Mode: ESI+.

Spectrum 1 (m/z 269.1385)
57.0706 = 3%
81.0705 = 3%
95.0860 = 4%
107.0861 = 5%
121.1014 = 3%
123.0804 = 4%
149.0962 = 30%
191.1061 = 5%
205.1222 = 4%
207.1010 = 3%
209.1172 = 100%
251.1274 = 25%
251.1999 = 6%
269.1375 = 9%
Composition C14H21O5+; not identified further. Estimated probability 0.99. RT = 6.9 min.
Peak formulas, by exact mass: 107.0861 C8H11+ | 123.0804 C8H11O+ | 149.0962 C10H13O+ | 205.1222 C13H17O2+ | 209.1172 C12H17O3+ | 269.1375 precursor

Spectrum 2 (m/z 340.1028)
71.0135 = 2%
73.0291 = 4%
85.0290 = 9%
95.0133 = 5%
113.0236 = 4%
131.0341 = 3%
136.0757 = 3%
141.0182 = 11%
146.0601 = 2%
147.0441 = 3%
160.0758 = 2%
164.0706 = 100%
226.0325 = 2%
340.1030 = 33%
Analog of Indoxyl-beta-glucuronide (O=C(O)C1OC(Oc2c[nH]c3ccccc23)C(O)C(O)C1O); mass difference +30.0106, +CH2O. So [M+H]+ of C15H17NO8. The scaffold is a hypothesis. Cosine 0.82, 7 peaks. RT = 5.2 min.
Peak formulas, by exact mass: 71.0135 C3H3O2+ | 85.0290 C4H5O2+ | 113.0236 C5H5O3+ | 131.0341 C5H7O4+ | 136.0757 C8H10NO+ | 146.0601 C9H8NO+ | 164.0706 C9H10NO2+ | 340.1030 precursor

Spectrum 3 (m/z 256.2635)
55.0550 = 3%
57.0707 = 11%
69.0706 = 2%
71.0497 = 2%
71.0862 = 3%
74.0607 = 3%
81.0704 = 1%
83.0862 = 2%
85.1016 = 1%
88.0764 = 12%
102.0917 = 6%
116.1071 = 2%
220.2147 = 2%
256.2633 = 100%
Level 2: Palmitamide | C16H33NO | [M+H]+ | CCCCCCCCCCCCCCCC(N)=O Shorthand FA 16:0 amide. The spectrum does not place double bonds or branches. (Lipids and lipid-like molecules > Fatty Acyls). RT = 2.5 min.
Peak formulas, by exact mass: 55.0550 C4H7+ | 57.0707 C4H9+ | 69.0706 C5H9+ | 71.0497 C4H7O+ | 71.0862 C5H11+ | 74.0607 C3H8NO+ | 81.0704 C6H9+ | 83.0862 C6H11+ | 85.1016 C6H13+ | 88.0764 C4H10NO+ | 102.0917 C5H12NO+ | 116.1071 C6H14NO+ | 256.2633 precursor

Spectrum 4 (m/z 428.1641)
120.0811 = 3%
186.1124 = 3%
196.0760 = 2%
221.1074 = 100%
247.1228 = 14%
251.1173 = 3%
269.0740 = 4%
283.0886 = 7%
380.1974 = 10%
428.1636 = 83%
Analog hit: Quetiapine Sulfoxide | [O-][S+]1c2ccccc2N=C(N2CCN(CCOCCO)CC2)c2ccccc21 | [M+H]+ | delta +27.9949 | +CO. Formula C22H25N3O4S, [M+H]+. Treat the relationship as a lead only. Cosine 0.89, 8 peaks. RT = 5.5 min.
Peak formulas, by exact mass: 186.1124 C9H16NO3+ | 221.1074 C15H13N2+ | 380.1974 C22H26N3O3+ | 428.1636 precursor

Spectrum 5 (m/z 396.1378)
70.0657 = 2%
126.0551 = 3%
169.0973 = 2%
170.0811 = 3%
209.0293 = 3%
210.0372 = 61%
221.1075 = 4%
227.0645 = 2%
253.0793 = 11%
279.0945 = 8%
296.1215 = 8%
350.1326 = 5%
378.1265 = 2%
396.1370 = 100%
Likely formula C21H21N3O3S ([M+H]+, ion C21H22N3O3S+). Class: Benzothiazepines. Estimated probability 0.96. RT = 5.5 min.
Peak formulas, by exact mass: 126.0551 C6H8NO2+ | 170.0811 C8H12NO3+ | 210.0372 C13H8NS+ | 221.1075 C15H13N2+ | 253.0793 C15H13N2S+ | 350.1326 C20H20N3OS+ | 396.1370 precursor
Ranked candidates for C21H21N3O3S [M+H]+: 0.21 O=C(O)CCC(=O)N1CCN(C2=Nc3ccccc3Sc3ccccc32)CC1 (in silico) | 0.79 other

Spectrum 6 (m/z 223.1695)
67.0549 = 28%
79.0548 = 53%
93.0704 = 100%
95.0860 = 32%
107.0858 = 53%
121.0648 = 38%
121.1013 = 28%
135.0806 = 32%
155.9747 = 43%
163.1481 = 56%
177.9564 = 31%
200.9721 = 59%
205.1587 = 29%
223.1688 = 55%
Composition C14H23O2+; not identified further. Estimated probability 1.00. RT = 6.7 min.
Peak formulas, by exact mass: 67.0549 C5H7+ | 79.0548 C6H7+ | 93.0704 C7H9+ | 95.0860 C7H11+ | 107.0858 C8H11+ | 121.0648 C8H9O+ | 121.1013 C9H13+ | 135.0806 C9H11O+ | 163.1481 C12H19+ | 205.1587 C14H21O+ | 223.1688 precursor

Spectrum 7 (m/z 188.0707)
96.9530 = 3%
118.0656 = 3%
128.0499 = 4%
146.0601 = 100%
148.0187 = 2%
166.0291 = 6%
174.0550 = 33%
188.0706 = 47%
Composition C11H10NO2+; not identified further. Estimated probability 1.00. RT = 6.5 min.
Peak formulas, by exact mass: 128.0499 C9H6N+ | 146.0601 C9H8NO+ | 174.0550 C10H8NO2+ | 188.0706 precursor

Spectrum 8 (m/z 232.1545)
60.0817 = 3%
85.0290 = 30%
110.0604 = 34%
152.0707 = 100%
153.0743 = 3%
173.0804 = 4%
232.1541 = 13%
Composition C11H22NO4+; not identified further. Class: Fatty Acyls. Estimated probability 1.00. RT = 4.9 min.
Peak formulas, by exact mass: 85.0290 C4H5O2+ | 110.0604 C6H8NO+ | 152.0707 C8H10NO2+ | 232.1541 precursor

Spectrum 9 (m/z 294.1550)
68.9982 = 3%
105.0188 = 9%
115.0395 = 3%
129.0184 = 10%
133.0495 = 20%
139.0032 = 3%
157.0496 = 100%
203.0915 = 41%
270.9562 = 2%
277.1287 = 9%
Triethyl citrate, C12H20O7, [M+NH4]+, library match (level 2). SMILES CCOC(=O)CC(O)(CC(=O)OCC)C(=O)OCC. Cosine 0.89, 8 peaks. RT = 6.8 min.
Peak formulas, by exact mass: 68.9982 C3HO2+ | 105.0188 C3H5O4+ | 115.0395 C5H7O3+ | 129.0184 C5H5O4+ | 133.0495 C5H9O4+ | 157.0496 C7H9O4+ | 203.0915 C9H15O5+

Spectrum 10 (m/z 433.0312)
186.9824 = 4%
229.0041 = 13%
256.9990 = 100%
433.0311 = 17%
Likely formula C15H14Cl2N4O7 ([M+H]+, ion C15H15Cl2N4O7+). Estimated probability 0.98. RT = 5.3 min.
Peak formulas, by exact mass: 256.9990 C8H11Cl2O5+ | 433.0311 precursor
Ranked candidates for C15H14Cl2N4O7 [M+H]+: 0.46 Nc1nc(=O)c(-c2cccc(Cl)c2Cl)nn1C1OC(C(=O)O)C(O)C(O)C1O | 0.06 Nc1nnc(-c2cccc(Cl)c2Cl)c(=O)n1C1OC(C(=O)O)C(O)C(O)C1O (in silico) | 0.48 other

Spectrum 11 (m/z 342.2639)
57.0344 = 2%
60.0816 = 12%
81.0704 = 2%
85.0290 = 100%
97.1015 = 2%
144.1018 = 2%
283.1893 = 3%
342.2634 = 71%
Composition C19H36NO4+; not identified further. Class: Fatty Acyls. Estimated probability 1.00. RT = 7.3 min.
Peak formulas, by exact mass: 60.0816 C3H10N+ | 85.0290 C4H5O2+ | 342.2634 precursor

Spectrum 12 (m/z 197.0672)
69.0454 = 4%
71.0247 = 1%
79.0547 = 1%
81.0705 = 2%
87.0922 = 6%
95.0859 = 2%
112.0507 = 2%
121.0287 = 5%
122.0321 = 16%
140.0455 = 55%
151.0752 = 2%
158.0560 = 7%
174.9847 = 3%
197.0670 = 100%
Likely formula C7H8N4O3 ([M+H]+, ion C7H9N4O3+). Estimated probability 0.98. RT = 4.9 min.
Peak formulas, by exact mass: 69.0454 C3H5N2+ | 140.0455 C5H6N3O2+ | 158.0560 C5H8N3O3+ | 197.0670 precursor
Ranked candidates for C7H8N4O3 [M+H]+: 0.26 1,7-dimethyluric acid, Cn1c(=O)[nH]c2[nH]c(=O)n(C)c2c1=O | 0.05 1,9-dimethyluric acid, Cn1c(=O)[nH]c2c([nH]c(=O)n2C)c1=O | 0.04 1,3-dimethyluric acid, Cn1c(=O)c2[nH]c(=O)[nH]c2n(C)c1=O | 0.65 other

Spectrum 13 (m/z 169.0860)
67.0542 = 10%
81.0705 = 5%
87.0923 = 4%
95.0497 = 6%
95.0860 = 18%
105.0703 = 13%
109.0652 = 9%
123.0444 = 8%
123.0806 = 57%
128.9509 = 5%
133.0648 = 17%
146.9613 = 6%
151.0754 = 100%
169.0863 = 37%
Likely formula C9H12O3 ([M+H]+, ion C9H13O3+). Estimated probability 0.73. RT = 5.7 min.
Peak formulas, by exact mass: 67.0542 C5H7+ | 81.0705 C6H9+ | 95.0497 C6H7O+ | 95.0860 C7H11+ | 105.0703 C8H9+ | 109.0652 C7H9O+ | 123.0444 C7H7O2+ | 123.0806 C8H11O+ | 133.0648 C9H9O+ | 151.0754 C9H11O2+ | 169.0863 precursor
Ranked candidates for C9H12O3 [M+H]+: 0.18 Epoxyoxophorone, CC1(C)CC(=O)C2OC2(C)C1=O | 0.82 other

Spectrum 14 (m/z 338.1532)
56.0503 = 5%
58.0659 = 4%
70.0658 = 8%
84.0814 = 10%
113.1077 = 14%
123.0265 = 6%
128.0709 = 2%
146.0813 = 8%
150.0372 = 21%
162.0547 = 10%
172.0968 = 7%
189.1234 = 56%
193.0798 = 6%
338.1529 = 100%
Likely formula C16H23N3O3S ([M+H]+, ion C16H24N3O3S+). Estimated probability 0.94. RT = 4.7 min.
Peak formulas, by exact mass: 56.0503 C3H6N+ | 58.0659 C3H8N+ | 70.0658 C4H8N+ | 84.0814 C5H10N+ | 113.1077 C6H13N2+ | 123.0265 C7H7S+ | 128.0709 C6H10NO2+ | 146.0813 C6H12NO3+ | 150.0372 C8H8NS+ | 162.0547 C9H8NO2+ | 172.0968 C8H14NO3+ | 189.1234 C8H17N2O3+ | 193.0798 C10H13N2S+ | 338.1529 precursor

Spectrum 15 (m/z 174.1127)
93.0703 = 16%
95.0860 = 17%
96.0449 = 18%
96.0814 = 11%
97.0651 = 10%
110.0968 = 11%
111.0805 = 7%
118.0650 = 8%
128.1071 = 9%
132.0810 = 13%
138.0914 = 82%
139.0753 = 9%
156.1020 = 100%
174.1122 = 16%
Composition C8H16NO3+; not identified further. Estimated probability 0.99. RT = 2.9 min.
Peak formulas, by exact mass: 93.0703 C7H9+ | 95.0860 C7H11+ | 96.0449 C5H6NO+ | 96.0814 C6H10N+ | 97.0651 C6H9O+ | 110.0968 C7H12N+ | 111.0805 C7H11O+ | 128.1071 C7H14NO+ | 138.0914 C8H12NO+ | 139.0753 C8H11O2+ | 156.1020 C8H14NO2+ | 174.1122 precursor

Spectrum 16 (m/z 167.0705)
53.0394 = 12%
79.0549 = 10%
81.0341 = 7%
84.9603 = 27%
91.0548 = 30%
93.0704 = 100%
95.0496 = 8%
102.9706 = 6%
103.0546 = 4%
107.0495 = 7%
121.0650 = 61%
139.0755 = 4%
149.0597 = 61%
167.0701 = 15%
Composition C9H11O3+; not identified further. May be an in-source fragment. Estimated probability 0.99. RT = 5.8 min.
Peak formulas, by exact mass: 53.0394 C4H5+ | 79.0549 C6H7+ | 81.0341 C5H5O+ | 91.0548 C7H7+ | 93.0704 C7H9+ | 95.0496 C6H7O+ | 103.0546 C8H7+ | 107.0495 C7H7O+ | 121.0650 C8H9O+ | 149.0597 C9H9O2+ | 167.0701 precursor

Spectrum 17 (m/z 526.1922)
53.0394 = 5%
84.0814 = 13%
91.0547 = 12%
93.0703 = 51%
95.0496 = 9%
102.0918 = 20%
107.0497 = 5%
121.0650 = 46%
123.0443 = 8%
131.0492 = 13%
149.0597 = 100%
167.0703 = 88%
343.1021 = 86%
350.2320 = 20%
Likely formula C24H28O12 ([M+NH4]+, ion C24H32NO12+). Class: Prenol lipids. Estimated probability 0.99. RT = 5.9 min.
Peak formulas, by exact mass: 53.0394 C4H5+ | 91.0547 C7H7+ | 93.0703 C7H9+ | 95.0496 C6H7O+ | 107.0497 C7H7O+ | 121.0650 C8H9O+ | 123.0443 C7H7O2+ | 131.0492 C9H7O+ | 149.0597 C9H9O2+ | 167.0703 C9H11O3+
Ranked candidates for C24H28O12 [M+NH4]+: 0.20 CC1(OC(=O)C=Cc2ccccc2)CC(O)C2(O)C=COC(OC3OC(C(=O)O)C(O)C(O)C3O)C12 (in silico) | 0.80 other

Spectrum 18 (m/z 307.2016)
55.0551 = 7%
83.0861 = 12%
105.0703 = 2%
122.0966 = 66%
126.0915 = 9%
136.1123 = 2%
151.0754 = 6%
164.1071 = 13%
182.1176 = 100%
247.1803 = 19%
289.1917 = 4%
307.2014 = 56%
Ion formula probably C17H27N2O3+. Estimated probability 0.51. RT = 6.3 min.
Peak formulas, by exact mass: 55.0551 C4H7+ | 83.0861 C6H11+ | 122.0966 C8H12N+ | 126.0915 C7H12NO+ | 151.0754 C9H11O2+ | 164.1071 C10H14NO+ | 182.1176 C10H16NO2+ | 289.1917 C17H25N2O2+ | 307.2014 precursor

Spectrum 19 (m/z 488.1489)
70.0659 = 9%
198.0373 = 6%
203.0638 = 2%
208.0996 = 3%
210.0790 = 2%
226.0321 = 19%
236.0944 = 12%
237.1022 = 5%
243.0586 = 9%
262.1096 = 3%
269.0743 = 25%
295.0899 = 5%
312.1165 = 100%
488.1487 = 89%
Likely formula C23H25N3O7S ([M+H]+, ion C23H26N3O7S+). Class: Benzothiazepines. Estimated probability 0.99. RT = 5.0 min.
Peak formulas, by exact mass: 70.0659 C4H8N+ | 226.0321 C13H8NOS+ | 236.0944 C15H12N2O+• | 237.1022 C15H13N2O+ | 243.0586 C13H11N2OS+ | 269.0743 C15H13N2OS+ | 312.1165 C22H16O2+• | 488.1487 precursor
Ranked candidates for C23H25N3O7S [M+H]+: 0.23 O=C(O)C1OC(Oc2ccc3c(c2)Sc2ccccc2C(N2CCNCC2)=N3)C(O)C(O)C1O (in silico) | 0.77 other

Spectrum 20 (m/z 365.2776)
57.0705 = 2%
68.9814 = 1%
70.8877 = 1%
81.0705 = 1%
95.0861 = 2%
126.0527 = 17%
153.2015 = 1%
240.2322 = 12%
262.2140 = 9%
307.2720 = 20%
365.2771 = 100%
[M+Na]+ of C19H38N2O3: Lauramidopropyl betaine, CCCCCCCCCCCC(=O)NCCC[N+](C)(C)CC(=O)[O-], or an isomer much like it. Class: Carboxylic acids and derivatives. Estimated probability 0.93. RT = 7.5 min.
Peak formulas, by exact mass: 57.0705 C4H9+ | 81.0705 C6H9+ | 95.0861 C7H11+ | 126.0527 C4H9NNaO2+ | 240.2322 C15H30NO+ | 307.2720 C17H36N2NaO+ | 365.2771 precursor
Ranked candidates for C19H38N2O3 [M+Na]+: 0.93 Lauramidopropyl betaine, CCCCCCCCCCCC(=O)NCCC[N+](C)(C)CC(=O)[O-] | 0.07 other

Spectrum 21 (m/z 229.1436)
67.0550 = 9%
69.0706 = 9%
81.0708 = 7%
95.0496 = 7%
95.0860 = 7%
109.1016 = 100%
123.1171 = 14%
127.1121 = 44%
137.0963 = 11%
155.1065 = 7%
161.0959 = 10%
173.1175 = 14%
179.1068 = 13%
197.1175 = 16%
Likely formula C12H20O4 ([M+H]+, ion C12H21O4+). Estimated probability 0.98. RT = 6.7 min.
Peak formulas, by exact mass: 67.0550 C5H7+ | 69.0706 C5H9+ | 81.0708 C6H9+ | 95.0496 C6H7O+ | 95.0860 C7H11+ | 109.1016 C8H13+ | 123.1171 C9H15+ | 127.1121 C8H15O+ | 137.0963 C9H13O+ | 155.1065 C9H15O2+ | 161.0959 C11H13O+ | 173.1175 C9H17O3+ | 179.1068 C11H15O2+ | 197.1175 C11H17O3+

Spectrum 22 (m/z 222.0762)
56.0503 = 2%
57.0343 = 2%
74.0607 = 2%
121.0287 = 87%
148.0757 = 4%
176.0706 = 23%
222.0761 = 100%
Likely formula C11H11NO4 ([M+H]+, ion C11H12NO4+). Class: Carboxylic acids and derivatives. Estimated probability 0.99. RT = 6.1 min.
Peak formulas, by exact mass: 121.0287 C7H5O2+ | 148.0757 C9H10NO+ | 176.0706 C10H10NO2+ | 222.0761 precursor
Ranked candidates for C11H11NO4 [M+H]+: 0.39 Vulnibactin 2, CC1OC(c2ccccc2O)=NC1C(=O)O | 0.23 CC1(C(=O)O)COC(c2ccccc2O)=N1 | 0.38 other

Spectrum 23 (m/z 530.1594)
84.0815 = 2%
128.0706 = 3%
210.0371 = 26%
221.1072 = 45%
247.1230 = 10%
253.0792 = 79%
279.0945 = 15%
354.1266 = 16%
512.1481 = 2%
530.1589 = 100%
Likely formula C25H27N3O8S ([M+H]+, ion C25H28N3O8S+). Class: Benzothiazepines. Estimated probability 0.96. RT = 5.4 min.
Peak formulas, by exact mass: 221.1072 C15H13N2+ | 247.1230 C17H15N2+ | 530.1589 precursor

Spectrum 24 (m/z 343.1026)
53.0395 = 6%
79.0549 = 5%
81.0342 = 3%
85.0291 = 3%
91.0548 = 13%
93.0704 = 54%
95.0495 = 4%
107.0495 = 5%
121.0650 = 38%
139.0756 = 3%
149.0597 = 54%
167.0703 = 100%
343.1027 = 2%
Composition C15H19O9+; not identified further. Estimated probability 0.93. RT = 5.8 min.
Peak formulas, by exact mass: 53.0395 C4H5+ | 79.0549 C6H7+ | 91.0548 C7H7+ | 93.0704 C7H9+ | 95.0495 C6H7O+ | 107.0495 C7H7O+ | 121.0650 C8H9O+ | 149.0597 C9H9O2+ | 167.0703 C9H11O3+ | 343.1027 precursor

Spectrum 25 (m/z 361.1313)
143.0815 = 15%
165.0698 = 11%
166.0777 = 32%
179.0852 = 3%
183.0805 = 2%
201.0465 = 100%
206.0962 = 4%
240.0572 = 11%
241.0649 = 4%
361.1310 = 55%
Likely formula C19H21ClN2O3 ([M+H]+, ion C19H22ClN2O3+). Estimated probability 0.92. RT = 7.6 min.
Peak formulas, by exact mass: 143.0815 C6H11N2O2+ | 165.0698 C13H9+ | 166.0777 C13H10+• | 201.0465 C13H10Cl+ | 206.0962 C15H12N+ | 361.1310 precursor
Ranked candidates for C19H21ClN2O3 [M+H]+: 0.22 O=C(O)C[N+]1([O-])CCN(C(c2ccccc2)c2ccc(Cl)cc2)CC1 (in silico) | 0.78 other

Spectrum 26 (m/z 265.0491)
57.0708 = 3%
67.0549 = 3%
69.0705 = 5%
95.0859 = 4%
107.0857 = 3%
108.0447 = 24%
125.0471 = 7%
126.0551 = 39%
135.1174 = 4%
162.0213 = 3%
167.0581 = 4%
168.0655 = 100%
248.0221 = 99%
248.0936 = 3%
Likely formula C8H9NO6S ([M+NH4]+, ion C8H13N2O6S+). Class: Organic sulfuric acids and derivatives. Estimated probability 0.98. RT = 4.8 min.
Peak formulas, by exact mass: 69.0705 C5H9+ | 108.0447 C6H6NO+ | 126.0551 C6H8NO2+ | 168.0655 C8H10NO3+
Ranked candidates for C8H9NO6S [M+NH4]+: 0.17 (5-acetamido-2-hydroxyphenyl) hydrogen sulfate, CC(=O)Nc1ccc(O)c(OS(=O)(=O)O)c1 | 0.11 CC(=O)Nc1ccc(OS(=O)(=O)O)c(O)c1 (in silico) | 0.05 4-(acetylamino)-3-hydroxyphenyl hydrogen sulfate, CC(=O)Nc1ccc(OS(=O)(=O)O)cc1O | 0.67 other

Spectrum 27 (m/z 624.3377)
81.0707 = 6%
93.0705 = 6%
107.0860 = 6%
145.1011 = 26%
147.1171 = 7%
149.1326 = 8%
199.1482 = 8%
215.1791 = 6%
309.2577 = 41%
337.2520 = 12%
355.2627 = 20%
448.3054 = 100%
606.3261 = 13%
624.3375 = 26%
Composition C32H50NO11+; not identified further. Class: Steroids and steroid derivatives. Estimated probability 0.94. RT = 6.1 min.
Peak formulas, by exact mass: 81.0707 C6H9+ | 93.0705 C7H9+ | 107.0860 C8H11+ | 145.1011 C11H13+ | 147.1171 C11H15+ | 149.1326 C11H17+ | 199.1482 C15H19+ | 309.2577 C23H33+ | 624.3375 precursor

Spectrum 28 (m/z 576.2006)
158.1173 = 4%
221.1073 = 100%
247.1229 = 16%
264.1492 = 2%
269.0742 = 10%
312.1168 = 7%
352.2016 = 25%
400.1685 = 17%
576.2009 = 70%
Likely formula C27H33N3O9S ([M+H]+, ion C27H34N3O9S+). Estimated probability 0.98. RT = 5.3 min.
Peak formulas, by exact mass: 158.1173 C8H16NO2+ | 221.1073 C15H13N2+ | 247.1229 C17H15N2+ | 312.1168 C17H18N3OS+ | 352.2016 C18H28N2O5+• | 576.2009 precursor

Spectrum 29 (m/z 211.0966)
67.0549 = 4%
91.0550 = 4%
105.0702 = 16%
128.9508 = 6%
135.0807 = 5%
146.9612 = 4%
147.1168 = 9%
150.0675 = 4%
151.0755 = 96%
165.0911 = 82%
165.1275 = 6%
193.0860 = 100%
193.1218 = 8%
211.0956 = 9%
Likely formula C11H14O4 ([M+H]+, ion C11H15O4+). Class: Phenylpropanoic acids. Estimated probability 0.96. RT = 6.5 min.
Peak formulas, by exact mass: 105.0702 C8H9+ | 135.0807 C9H11O+ | 151.0755 C9H11O2+ | 165.0911 C10H13O2+ | 193.0860 C11H13O3+ | 211.0956 precursor
Ranked candidates for C11H14O4 [M+H]+: 0.38 3-(3,5-dimethoxyphenyl)propanoic acid, COc1cc(CCC(=O)O)cc(OC)c1 | 0.62 other

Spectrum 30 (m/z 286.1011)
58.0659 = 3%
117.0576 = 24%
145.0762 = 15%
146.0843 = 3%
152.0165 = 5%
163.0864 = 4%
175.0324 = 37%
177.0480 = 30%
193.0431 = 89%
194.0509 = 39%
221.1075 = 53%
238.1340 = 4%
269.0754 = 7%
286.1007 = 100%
Ion formula probably C15H16N3OS+. Estimated probability 0.82. RT = 5.2 min.
Peak formulas, by exact mass: 117.0576 C8H7N+• | 145.0762 C9H9N2+ | 152.0165 C7H6NOS+ | 175.0324 C9H7N2S+ | 177.0480 C9H9N2S+ | 193.0431 C9H9N2OS+ | 194.0509 C9H10N2OS+• | 221.1075 C15H13N2+ | 238.1340 C15H16N3+ | 269.0754 C15H13N2OS+ | 286.1007 precursor

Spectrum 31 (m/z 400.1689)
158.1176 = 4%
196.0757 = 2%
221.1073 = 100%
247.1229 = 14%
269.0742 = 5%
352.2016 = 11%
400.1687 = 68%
Composition C21H26N3O3S+; not identified further. Class: Benzothiazepines. May be an in-source fragment. Estimated probability 1.00. RT = 5.3 min.
Peak formulas, by exact mass: 158.1176 C8H16NO2+ | 221.1073 C15H13N2+ | 400.1687 precursor

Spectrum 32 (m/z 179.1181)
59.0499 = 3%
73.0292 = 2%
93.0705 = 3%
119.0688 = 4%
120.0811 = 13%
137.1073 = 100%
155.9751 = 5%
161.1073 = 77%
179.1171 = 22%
Composition C10H15N2O+; not identified further. Class: Benzene and substituted derivatives. Estimated probability 1.00. RT = 5.1 min.
Peak formulas, by exact mass: 120.0811 C8H10N+ | 137.1073 C8H13N2+ | 161.1073 C10H13N2+ | 179.1171 precursor

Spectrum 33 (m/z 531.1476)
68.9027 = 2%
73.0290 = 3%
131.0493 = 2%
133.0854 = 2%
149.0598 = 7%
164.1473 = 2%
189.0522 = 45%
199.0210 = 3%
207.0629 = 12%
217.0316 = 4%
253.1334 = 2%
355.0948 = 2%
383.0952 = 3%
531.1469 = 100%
Likely formula C24H28O12 ([M+Na]+, ion C24H28NaO12+). Estimated probability 0.98. RT = 5.9 min.
Peak formulas, by exact mass: 73.0290 C3H5O2+ | 149.0598 C9H9O2+ | 189.0522 C9H10NaO3+ | 207.0629 C9H12NaO4+ | 383.0952 C15H20NaO10+ | 531.1469 precursor
Ranked candidates for C24H28O12 [M+Na]+: 0.15 CC1(OC(=O)C=Cc2ccccc2)CC(O)C2(O)C=COC(OC3OC(C(=O)O)C(O)C(O)C3O)C12 (in silico) | 0.85 other

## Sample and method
Organism or sample type: Homo sapiens
Study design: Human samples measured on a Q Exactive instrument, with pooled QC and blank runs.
Method: Q Exactive
Project: data grenoble-08-06-2020-blabla
